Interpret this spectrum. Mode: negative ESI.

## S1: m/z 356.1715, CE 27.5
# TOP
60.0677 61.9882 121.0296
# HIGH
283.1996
Ion formula C17H26NO7-; adduct and structure open.
Peak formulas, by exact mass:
  121.0296 = C7H5O2-

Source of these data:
Species named by the depositors: Schisandra chinensis
Mass spectrometer: Q Exactive
Dataset: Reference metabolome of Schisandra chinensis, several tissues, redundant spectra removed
